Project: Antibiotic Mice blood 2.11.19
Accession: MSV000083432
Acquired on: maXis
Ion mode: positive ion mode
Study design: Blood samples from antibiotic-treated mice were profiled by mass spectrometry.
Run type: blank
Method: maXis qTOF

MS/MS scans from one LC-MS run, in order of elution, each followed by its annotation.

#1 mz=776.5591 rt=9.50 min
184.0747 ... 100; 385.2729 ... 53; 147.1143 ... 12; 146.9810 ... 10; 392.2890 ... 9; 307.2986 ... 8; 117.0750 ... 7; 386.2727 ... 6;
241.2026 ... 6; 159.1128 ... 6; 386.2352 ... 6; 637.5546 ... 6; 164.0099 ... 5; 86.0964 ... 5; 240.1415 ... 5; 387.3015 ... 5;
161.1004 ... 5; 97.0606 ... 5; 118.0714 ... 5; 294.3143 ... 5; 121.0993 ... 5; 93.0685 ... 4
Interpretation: Composition C45H79NO7P+; not identified further.
Peaks:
637.5546: C43H73O3+ (loss of C2H6NO4P)
392.2890: C20H43NO4P+
307.2986: C21H39O+
294.3143: C20H40N+
164.0099: C4H7NO4P+
93.0685: C7H9+
86.0964: C5H12N+

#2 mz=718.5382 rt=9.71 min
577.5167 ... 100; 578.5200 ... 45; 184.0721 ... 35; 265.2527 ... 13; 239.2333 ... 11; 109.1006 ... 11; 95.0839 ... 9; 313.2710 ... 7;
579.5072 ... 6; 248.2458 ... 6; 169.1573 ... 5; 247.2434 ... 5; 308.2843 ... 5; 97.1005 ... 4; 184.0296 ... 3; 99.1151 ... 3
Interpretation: Composition C39H77NO8P+; not identified further.
Peaks:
579.5072: C33H72O5P+ (loss of C6H5NO3)
577.5167: C37H69O4+ (loss of C2H8NO4P)
313.2710: C19H37O3+
265.2527: C18H33O+
247.2434: C18H31+
169.1573: C11H21O+
109.1006: C8H13+
97.1005: C7H13+
95.0839: C7H11+

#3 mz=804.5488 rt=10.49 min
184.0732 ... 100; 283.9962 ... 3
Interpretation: phosphatidylcholine; PC 38:7; C46H78NO8P; [M+H]+.

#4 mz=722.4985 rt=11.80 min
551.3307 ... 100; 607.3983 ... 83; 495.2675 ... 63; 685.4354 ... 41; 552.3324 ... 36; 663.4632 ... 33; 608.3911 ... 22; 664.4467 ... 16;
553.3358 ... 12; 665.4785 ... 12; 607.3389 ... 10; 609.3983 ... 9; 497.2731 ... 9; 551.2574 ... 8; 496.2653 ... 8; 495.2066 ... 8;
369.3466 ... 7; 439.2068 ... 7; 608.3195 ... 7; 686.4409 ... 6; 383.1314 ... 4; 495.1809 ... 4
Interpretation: Unassigned.

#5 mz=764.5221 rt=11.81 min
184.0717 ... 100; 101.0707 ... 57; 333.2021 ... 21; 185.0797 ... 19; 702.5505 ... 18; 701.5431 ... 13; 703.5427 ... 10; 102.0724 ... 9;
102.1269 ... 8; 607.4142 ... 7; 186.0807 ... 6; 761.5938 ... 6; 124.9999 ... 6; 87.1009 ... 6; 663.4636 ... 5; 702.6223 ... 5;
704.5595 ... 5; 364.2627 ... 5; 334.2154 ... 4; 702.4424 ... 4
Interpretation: Composition C43H75NO8P+; not identified further.
Peaks:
702.4424: C40H65NO7P+ (loss of C3H10O)
185.0797: C9H13O4+
124.9999: C2H6O4P+
102.1269: C6H16N+

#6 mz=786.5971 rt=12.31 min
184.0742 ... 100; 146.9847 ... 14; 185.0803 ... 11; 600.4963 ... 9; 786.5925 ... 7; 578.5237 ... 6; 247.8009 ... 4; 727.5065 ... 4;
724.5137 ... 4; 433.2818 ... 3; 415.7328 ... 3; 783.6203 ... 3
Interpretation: Composition C44H85NO8P+; not identified further.
Peaks:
786.5925: precursor
578.5237: C33H73NO4P+
146.9847: C4H4O4P+

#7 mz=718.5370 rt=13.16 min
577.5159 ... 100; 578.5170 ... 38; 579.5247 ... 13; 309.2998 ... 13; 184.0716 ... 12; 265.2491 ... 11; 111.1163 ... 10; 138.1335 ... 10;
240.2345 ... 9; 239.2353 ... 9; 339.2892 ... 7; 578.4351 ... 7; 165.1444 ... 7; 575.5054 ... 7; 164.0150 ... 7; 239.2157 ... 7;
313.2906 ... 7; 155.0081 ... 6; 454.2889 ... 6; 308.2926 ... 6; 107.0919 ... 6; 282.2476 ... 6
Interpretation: Composition C39H77NO8P+; not identified further.
Peaks:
577.5159: C37H69O4+ (loss of C2H8NO4P)
575.5054: C37H67O4+ (loss of C2H10NO4P)
454.2889: C21H45NO7P+
339.2892: C21H39O3+
313.2906: C23H37+
308.2926: C20H38NO+
239.2353: C16H31O+
111.1163: C8H15+
